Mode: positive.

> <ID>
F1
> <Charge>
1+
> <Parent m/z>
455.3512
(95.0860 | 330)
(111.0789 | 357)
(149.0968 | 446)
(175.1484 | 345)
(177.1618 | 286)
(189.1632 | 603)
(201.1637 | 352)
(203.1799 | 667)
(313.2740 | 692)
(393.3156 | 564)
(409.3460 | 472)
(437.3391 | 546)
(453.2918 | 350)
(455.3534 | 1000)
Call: The ion is C30H47O3+. Class: Prenol lipids. Estimated probability 1.00. RT 452 s.
Assigned peaks: 95.0860 C7H11+; 175.1484 C13H19+; 189.1632 C14H21+; 201.1637 C15H21+; 203.1799 C15H23+; 313.2740 C19H37O3+; 393.3156 C28H41O+; 409.3460 C29H45O+; 437.3391 C30H45O2+; 455.3534 precursor

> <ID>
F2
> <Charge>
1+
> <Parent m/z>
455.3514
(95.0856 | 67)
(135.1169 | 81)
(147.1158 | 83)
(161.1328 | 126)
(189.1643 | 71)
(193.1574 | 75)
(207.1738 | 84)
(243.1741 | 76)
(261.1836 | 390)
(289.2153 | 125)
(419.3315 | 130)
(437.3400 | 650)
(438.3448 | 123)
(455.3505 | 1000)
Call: The ion is C30H47O3+. Class: Prenol lipids. Estimated probability 1.00. RT 419 s.
Assigned peaks: 95.0856 C7H11+; 135.1169 C10H15+; 147.1158 C11H15+; 161.1328 C12H17+; 189.1643 C14H21+; 193.1574 C13H21O+; 207.1738 C14H23O+; 243.1741 C17H23O+; 261.1836 C17H25O2+; 289.2153 C19H29O2+; 419.3315 C30H43O+; 437.3400 C30H45O2+; 455.3505 precursor

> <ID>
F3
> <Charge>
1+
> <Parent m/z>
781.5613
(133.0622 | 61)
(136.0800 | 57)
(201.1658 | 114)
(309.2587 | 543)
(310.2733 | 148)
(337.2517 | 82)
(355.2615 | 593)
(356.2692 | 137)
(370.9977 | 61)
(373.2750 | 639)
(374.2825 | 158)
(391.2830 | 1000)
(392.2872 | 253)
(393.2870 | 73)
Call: The ion is C48H77O8+. Estimated probability 1.00. RT 374 s.
Assigned peaks: 337.2517 C24H33O+; 355.2615 C24H35O2+; 356.2692 C24H36O2+•; 373.2750 C24H37O3+; 374.2825 C24H38O3+•; 391.2830 C24H39O4+

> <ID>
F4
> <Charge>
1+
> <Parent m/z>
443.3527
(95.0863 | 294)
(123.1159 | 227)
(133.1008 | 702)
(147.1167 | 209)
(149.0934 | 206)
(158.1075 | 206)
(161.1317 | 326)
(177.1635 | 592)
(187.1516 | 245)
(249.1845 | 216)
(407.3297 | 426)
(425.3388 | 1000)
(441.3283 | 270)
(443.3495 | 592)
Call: The ion is C29H47O3+. Estimated probability 0.96. RT 397 s.
Assigned peaks: 95.0863 C7H11+; 123.1159 C9H15+; 133.1008 C10H13+; 147.1167 C11H15+; 161.1317 C12H17+; 177.1635 C13H21+; 249.1845 C16H25O2+; 407.3297 C29H43O+; 425.3388 C29H45O2+; 443.3495 precursor

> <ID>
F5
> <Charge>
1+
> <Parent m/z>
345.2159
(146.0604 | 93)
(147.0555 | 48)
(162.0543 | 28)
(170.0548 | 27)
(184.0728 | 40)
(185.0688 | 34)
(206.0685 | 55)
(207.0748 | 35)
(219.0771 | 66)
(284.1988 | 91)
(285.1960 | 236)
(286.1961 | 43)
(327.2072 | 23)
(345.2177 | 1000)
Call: Ion C20H29N2O3+, likely [M+H]+ of C20H28N2O3; structure open. Estimated probability 0.84. RT 345 s.
Assigned peaks: 146.0604 C9H8NO+; 147.0555 C8H7N2O+; 162.0543 C9H8NO2+; 206.0685 C10H10N2O3+•; 207.0748 C10H11N2O3+; 219.0771 C11H11N2O3+; 284.1988 C19H26NO+; 285.1960 C18H25N2O+; 327.2072 C20H27N2O2+; 345.2177 precursor

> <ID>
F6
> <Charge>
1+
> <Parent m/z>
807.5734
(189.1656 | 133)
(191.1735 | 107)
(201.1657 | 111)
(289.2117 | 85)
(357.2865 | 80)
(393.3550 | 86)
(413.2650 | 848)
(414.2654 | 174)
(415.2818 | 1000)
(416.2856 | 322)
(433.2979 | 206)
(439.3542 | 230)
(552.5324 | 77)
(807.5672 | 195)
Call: The ion is C48H80NaO8+. Estimated probability 0.98. RT 406 s.
Assigned peaks: 289.2117 C17H30NaO2+; 413.2650 C24H38NaO4+; 807.5672 precursor

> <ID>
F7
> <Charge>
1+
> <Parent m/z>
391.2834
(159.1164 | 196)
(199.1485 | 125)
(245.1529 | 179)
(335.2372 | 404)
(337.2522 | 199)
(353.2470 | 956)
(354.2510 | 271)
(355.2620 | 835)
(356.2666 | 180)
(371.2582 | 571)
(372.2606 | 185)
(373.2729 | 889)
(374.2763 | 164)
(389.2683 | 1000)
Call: Level 3: related to the [M+H]+ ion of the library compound, CCC(CO)OC(=O)CCC(C)C1CCC2C3C(=O)CC4CC(O)CCC4(C)C3CC(O)C12C, with -C4H8O2 (-88.0524 Da). So [M+H]+ of C24H38O4. The scaffold is a hypothesis. RT 305 s.
Assigned peaks: 159.1164 C12H15+; 245.1529 C16H21O2+; 337.2522 C24H33O+; 355.2620 C24H35O2+; 373.2729 C24H37O3+

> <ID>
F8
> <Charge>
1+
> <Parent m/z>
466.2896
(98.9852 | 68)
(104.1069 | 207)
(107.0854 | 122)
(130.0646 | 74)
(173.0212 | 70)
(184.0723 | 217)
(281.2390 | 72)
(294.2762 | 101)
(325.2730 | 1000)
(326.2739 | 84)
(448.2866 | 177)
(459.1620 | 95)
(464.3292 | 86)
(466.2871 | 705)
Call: Precursor ion composition C22H45NO7P+; no structure assigned. RT 436 s.
Assigned peaks: 104.1069 C5H14NO+; 107.0854 C8H11+; 130.0646 C9H8N+; 173.0212 C3H10O6P+; 184.0723 C5H15NO4P+; 325.2730 C20H37O3+; 466.2871 precursor

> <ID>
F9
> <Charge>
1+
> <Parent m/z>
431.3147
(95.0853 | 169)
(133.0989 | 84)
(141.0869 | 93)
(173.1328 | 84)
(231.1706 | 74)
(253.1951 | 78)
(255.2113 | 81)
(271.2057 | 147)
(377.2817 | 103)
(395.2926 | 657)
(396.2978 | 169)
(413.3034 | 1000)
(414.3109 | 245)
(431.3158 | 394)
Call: The ion is C27H43O4+. Estimated probability 1.00. RT 265 s.
Assigned peaks: 95.0853 C7H11+; 173.1328 C13H17+; 253.1951 C19H25+; 255.2113 C19H27+; 271.2057 C19H27O+; 377.2817 C27H37O+; 395.2926 C27H39O2+; 413.3034 C27H41O3+; 414.3109 C27H42O3+•; 431.3158 precursor

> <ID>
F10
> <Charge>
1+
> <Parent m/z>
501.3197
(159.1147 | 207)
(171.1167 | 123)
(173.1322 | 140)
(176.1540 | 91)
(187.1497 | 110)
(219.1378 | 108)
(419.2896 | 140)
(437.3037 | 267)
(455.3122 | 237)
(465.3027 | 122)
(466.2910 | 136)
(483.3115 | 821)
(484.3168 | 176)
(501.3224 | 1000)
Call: The ion is C30H45O6+. Estimated probability 1.00. RT 367 s.
Assigned peaks: 171.1167 C13H15+; 173.1322 C13H17+; 219.1378 C14H19O2+; 437.3037 C29H41O3+; 455.3122 C29H43O4+; 483.3115 C30H43O5+; 501.3224 precursor

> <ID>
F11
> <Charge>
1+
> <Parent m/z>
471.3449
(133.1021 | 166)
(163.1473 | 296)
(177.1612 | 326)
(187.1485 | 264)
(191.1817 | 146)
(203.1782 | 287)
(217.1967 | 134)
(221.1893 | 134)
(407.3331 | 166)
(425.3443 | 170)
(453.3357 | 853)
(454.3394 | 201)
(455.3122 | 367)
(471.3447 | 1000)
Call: The ion is C30H47O4+. Estimated probability 1.00. RT 362 s.
Assigned peaks: 163.1473 C12H19+; 187.1485 C14H19+; 203.1782 C15H23+; 221.1893 C15H25O+; 453.3357 C30H45O3+; 455.3122 C29H43O4+; 471.3447 precursor

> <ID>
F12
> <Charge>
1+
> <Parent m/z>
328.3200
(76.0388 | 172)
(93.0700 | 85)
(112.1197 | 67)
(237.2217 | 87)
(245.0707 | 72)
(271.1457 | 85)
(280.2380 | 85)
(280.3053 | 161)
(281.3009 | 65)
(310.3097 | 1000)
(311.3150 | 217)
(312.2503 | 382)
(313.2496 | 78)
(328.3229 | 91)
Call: The ion is C20H42NO2+. Estimated probability 0.97. RT 470 s.
Assigned peaks: 76.0388 C2H6NO2+; 93.0700 C7H9+; 310.3097 C20H40NO+; 328.3229 precursor

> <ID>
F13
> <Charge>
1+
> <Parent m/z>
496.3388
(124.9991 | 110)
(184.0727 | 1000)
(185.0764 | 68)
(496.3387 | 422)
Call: The ion is C24H51NO7P+. Class: Glycerophospholipids. Estimated probability 0.99. RT 441 s.
Assigned peaks: 124.9991 C2H6O4P+; 184.0727 C5H15NO4P+; 496.3387 precursor

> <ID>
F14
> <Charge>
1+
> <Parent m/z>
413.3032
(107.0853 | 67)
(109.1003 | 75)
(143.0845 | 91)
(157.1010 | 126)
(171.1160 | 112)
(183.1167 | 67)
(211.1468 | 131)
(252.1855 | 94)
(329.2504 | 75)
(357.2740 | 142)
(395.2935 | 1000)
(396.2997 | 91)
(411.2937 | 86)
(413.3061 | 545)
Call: The ion is C27H41O3+. Class: Steroids and steroid derivatives. Estimated probability 0.97. RT 343 s.
Assigned peaks: 107.0853 C8H11+; 109.1003 C8H13+; 143.0845 C11H11+; 157.1010 C12H13+; 171.1160 C13H15+; 183.1167 C14H15+; 211.1468 C16H19+; 395.2935 C27H39O2+; 413.3061 precursor

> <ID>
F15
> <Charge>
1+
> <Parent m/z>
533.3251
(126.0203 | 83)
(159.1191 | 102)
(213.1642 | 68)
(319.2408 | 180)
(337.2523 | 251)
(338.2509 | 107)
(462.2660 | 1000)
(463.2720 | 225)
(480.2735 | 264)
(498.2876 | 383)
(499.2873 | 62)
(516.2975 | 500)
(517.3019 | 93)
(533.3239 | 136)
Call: Level 3: C26H45NO7S | [M+NH4]+ | Taurocholic acid or isomer | CC(CCC(O)=NCCS(=O)(=O)O)C1CCC2C3C(O)CC4CC(O)CCC4(C)C3CC(O)C12C. RT 273 s.
Assigned peaks: 159.1191 C9H19S+; 213.1642 C16H21+; 338.2509 C20H36NOS+; 462.2660 C26H40NO4S+; 498.2876 C26H44NO6S+; 516.2975 C26H46NO7S+; 533.3239 precursor

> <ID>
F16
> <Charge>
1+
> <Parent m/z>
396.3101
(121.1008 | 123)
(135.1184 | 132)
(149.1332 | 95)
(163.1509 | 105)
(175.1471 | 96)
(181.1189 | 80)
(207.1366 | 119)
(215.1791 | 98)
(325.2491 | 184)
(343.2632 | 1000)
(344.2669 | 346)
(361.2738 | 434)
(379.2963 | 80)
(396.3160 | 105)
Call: The ion is C23H42NO4+. Estimated probability 1.00. RT 371 s.
Assigned peaks: 121.1008 C9H13+; 175.1471 C13H19+; 207.1366 C13H19O2+; 215.1791 C16H23+; 343.2632 C23H35O2+; 361.2738 C23H37O3+

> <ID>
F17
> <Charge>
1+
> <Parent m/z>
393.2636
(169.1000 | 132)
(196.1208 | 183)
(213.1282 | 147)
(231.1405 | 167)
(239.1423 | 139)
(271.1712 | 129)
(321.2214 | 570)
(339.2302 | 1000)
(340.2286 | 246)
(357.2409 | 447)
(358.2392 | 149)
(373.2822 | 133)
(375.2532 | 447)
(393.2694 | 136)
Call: Ion C23H37O5+, likely [M+H]+ of C23H36O5; structure open. Class: Steroids and steroid derivatives. Estimated probability 0.91. RT 276 s.
Assigned peaks: 169.1000 C13H13+; 321.2214 C23H29O+; 339.2302 C23H31O2+; 357.2409 C23H33O3+; 375.2532 C23H35O4+
Chance of each structure for C23H36O5 [M+H]+: CC(CC(=O)O)C1CCC2C3C(=O)CC4CC(O)CCC4(C)C3CC(O)C12C (0.40); 20,22-dihydrodigoxigenin, CC12CCC(O)CC1CCC1C2CC(O)C2(C)C(C3COC(=O)C3)CCC12O (0.06); something else (0.54)

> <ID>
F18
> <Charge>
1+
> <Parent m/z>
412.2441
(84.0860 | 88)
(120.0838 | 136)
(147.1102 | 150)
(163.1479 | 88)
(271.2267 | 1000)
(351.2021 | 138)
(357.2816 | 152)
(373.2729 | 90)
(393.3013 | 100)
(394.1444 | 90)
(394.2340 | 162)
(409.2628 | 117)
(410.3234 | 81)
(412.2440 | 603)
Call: [M+H]+ of LPE 13:0, C18H38NO7P (rule-based lipid annotation). RT 363 s.
Assigned peaks: 163.1479 C12H19+; 271.2267 C16H31O3+; 394.2340 C18H37NO6P+; 412.2440 precursor

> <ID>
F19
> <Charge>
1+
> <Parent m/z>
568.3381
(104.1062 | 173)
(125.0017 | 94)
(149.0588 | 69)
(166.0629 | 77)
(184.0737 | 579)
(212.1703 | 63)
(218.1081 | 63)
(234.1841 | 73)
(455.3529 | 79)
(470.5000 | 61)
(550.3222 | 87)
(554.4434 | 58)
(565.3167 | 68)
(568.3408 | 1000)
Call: LPC 22:6, C30H50NO7P, [M+H]+; lysophosphatidylcholine by its class-specific fragments. RT 436 s.
Assigned peaks: 104.1062 C5H14NO+; 149.0588 C9H9O2+; 166.0629 C5H13NO3P+; 184.0737 C5H15NO4P+; 234.1841 C15H24NO+; 568.3408 precursor

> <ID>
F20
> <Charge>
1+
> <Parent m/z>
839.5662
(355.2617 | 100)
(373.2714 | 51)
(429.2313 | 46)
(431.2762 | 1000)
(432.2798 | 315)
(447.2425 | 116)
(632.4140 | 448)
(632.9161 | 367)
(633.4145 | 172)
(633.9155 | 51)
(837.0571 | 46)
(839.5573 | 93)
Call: The ion is C48H80NaO10+. Class: Steroids and steroid derivatives. Estimated probability 1.00. RT 311 s.

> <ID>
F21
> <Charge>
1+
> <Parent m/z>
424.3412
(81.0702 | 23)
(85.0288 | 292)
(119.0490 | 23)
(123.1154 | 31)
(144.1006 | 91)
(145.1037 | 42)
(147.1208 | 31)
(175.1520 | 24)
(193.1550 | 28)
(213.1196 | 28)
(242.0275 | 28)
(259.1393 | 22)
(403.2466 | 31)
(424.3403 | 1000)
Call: The ion is C25H46NO4+. Class: Fatty Acyls. Estimated probability 0.97. RT 458 s.
Assigned peaks: 81.0702 C6H9+; 85.0288 C4H5O2+; 119.0490 C8H7O+; 144.1006 C7H14NO2+; 424.3403 precursor

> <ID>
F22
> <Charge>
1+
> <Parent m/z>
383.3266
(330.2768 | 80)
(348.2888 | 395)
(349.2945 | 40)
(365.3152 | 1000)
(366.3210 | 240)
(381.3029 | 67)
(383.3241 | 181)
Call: Ion C22H43N2O3+, likely [M+H]+ of C22H42N2O3; structure open. Estimated probability 0.93. RT 308 s.
Assigned peaks: 330.2768 C22H36NO+; 348.2888 C22H38NO2+; 365.3152 C22H41N2O2+; 383.3241 precursor

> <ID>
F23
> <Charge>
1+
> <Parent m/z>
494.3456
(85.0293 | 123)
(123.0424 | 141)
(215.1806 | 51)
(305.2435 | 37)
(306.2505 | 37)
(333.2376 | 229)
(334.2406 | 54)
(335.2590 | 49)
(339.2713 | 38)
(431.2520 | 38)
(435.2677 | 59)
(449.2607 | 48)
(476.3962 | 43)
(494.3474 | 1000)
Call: acylcarnitine; CAR 21:4;O2; C28H47NO6; [M+H]+. RT 364 s.
Assigned peaks: 335.2590 C21H35O3+; 494.3474 precursor

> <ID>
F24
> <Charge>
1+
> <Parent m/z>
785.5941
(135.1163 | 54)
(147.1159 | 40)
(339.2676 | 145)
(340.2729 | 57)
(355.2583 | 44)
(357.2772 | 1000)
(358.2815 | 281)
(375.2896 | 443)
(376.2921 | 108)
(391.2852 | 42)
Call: The ion is C48H81O8+. Estimated probability 1.00. RT 368 s.
Assigned peaks: 135.1163 C10H15+; 147.1159 C11H15+; 339.2676 C24H35O+; 357.2772 C24H37O2+; 375.2896 C24H39O3+; 391.2852 C24H39O4+

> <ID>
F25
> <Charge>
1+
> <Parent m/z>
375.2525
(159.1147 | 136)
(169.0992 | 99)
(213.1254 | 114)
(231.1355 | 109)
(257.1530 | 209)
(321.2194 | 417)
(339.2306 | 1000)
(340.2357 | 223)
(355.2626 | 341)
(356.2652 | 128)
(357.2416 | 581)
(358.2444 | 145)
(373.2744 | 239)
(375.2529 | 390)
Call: The ion is C23H35O4+. This ion alone may not settle the call. Estimated probability 0.92. RT 275 s.
Assigned peaks: 257.1530 C17H21O2+; 321.2194 C23H29O+; 339.2306 C23H31O2+; 357.2416 C23H33O3+; 375.2529 precursor

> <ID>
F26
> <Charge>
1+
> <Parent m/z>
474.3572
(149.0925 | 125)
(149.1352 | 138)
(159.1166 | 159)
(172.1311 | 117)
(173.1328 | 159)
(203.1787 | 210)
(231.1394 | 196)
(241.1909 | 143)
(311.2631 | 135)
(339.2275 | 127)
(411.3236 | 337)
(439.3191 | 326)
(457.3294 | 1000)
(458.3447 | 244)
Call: The ion is C29H48NO4+. Estimated probability 0.99. RT 454 s.
Assigned peaks: 159.1166 C12H15+; 173.1328 C13H17+; 203.1787 C15H23+; 411.3236 C28H43O2+; 439.3191 C29H43O3+; 457.3294 C29H45O4+

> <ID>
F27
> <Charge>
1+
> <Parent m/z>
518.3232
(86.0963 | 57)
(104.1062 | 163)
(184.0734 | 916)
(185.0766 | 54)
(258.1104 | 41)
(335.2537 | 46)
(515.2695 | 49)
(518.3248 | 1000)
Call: LPC 18:3, C26H48NO7P, [M+H]+; lysophosphatidylcholine by its class-specific fragments. Double-bond position and branching are not determined. RT 408 s.
Assigned peaks: 86.0963 C5H12N+; 104.1062 C5H14NO+; 184.0734 C5H15NO4P+; 258.1104 C8H21NO6P+; 518.3248 precursor

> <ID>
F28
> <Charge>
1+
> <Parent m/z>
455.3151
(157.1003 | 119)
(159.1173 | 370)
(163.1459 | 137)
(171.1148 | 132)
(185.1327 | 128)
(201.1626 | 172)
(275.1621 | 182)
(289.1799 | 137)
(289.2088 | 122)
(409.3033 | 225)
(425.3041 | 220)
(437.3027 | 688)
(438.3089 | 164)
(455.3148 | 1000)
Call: The ion is C29H43O4+. Estimated probability 1.00. RT 327 s.
Assigned peaks: 157.1003 C12H13+; 159.1173 C12H15+; 185.1327 C14H17+; 201.1626 C15H21+; 275.1621 C17H23O3+; 289.1799 C18H25O3+; 425.3041 C28H41O3+; 437.3027 C29H41O3+; 455.3148 precursor

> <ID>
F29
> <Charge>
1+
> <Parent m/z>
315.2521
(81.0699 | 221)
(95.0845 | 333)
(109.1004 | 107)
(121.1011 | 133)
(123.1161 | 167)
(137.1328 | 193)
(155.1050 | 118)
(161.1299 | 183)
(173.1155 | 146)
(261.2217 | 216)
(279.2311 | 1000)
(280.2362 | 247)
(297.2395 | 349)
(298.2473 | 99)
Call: The ion is C18H35O4+. Estimated probability 1.00. RT 366 s.
Assigned peaks: 81.0699 C6H9+; 95.0845 C7H11+; 109.1004 C8H13+; 121.1011 C9H13+; 123.1161 C9H15+; 137.1328 C10H17+; 261.2217 C18H29O+; 279.2311 C18H31O2+

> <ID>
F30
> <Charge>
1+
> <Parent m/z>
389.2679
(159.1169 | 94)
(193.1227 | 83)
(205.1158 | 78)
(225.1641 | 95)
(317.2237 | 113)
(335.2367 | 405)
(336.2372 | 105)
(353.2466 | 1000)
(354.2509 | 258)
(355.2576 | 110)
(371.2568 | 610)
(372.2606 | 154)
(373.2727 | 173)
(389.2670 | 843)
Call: The ion is C24H37O4+. Estimated probability 1.00. RT 309 s.
Assigned peaks: 159.1169 C12H15+; 193.1227 C12H17O2+; 225.1641 C17H21+; 335.2367 C24H31O+; 353.2466 C24H33O2+; 371.2568 C24H35O3+; 389.2670 precursor

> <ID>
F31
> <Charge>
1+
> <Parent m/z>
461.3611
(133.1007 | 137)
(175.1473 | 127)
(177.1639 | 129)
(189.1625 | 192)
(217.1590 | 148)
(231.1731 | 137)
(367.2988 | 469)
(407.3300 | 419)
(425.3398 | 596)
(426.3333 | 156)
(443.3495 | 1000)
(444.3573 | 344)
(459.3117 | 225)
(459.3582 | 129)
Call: The ion is C29H49O4+. Estimated probability 0.97. RT 399 s.
Assigned peaks: 133.1007 C10H13+; 175.1473 C13H19+; 177.1639 C13H21+; 189.1625 C14H21+; 217.1590 C15H21O+; 231.1731 C16H23O+; 367.2988 C26H39O+; 407.3300 C29H43O+; 425.3398 C29H45O2+; 443.3495 C29H47O3+; 444.3573 C29H48O3+•

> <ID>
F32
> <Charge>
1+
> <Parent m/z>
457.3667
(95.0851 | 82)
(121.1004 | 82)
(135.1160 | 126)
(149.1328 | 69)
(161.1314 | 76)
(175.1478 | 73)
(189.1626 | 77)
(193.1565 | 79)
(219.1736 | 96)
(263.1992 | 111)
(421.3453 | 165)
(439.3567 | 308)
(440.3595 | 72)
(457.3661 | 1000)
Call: Ion C30H49O3+, likely [M+H]+ of C30H48O3; structure open. Estimated probability 0.94. RT 430 s.
Assigned peaks: 95.0851 C7H11+; 121.1004 C9H13+; 135.1160 C10H15+; 149.1328 C11H17+; 161.1314 C12H17+; 175.1478 C13H19+; 189.1626 C14H21+; 219.1736 C15H23O+; 263.1992 C17H27O2+; 421.3453 C30H45O+; 439.3567 C30H47O2+; 457.3661 precursor

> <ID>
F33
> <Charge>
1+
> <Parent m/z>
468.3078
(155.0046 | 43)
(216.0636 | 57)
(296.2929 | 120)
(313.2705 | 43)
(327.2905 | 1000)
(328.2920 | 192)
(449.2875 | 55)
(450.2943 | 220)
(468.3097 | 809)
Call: Lipid: LPE 17:0 (C22H46NO7P, [M+H]+). RT 466 s.
Assigned peaks: 216.0636 C5H15NO6P+; 296.2929 C19H38NO+; 450.2943 C22H45NO6P+; 468.3097 precursor

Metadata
Organism: Mus musculus
Mass spectrometer: maXis
Health: autism spectrum disorder model
Dataset: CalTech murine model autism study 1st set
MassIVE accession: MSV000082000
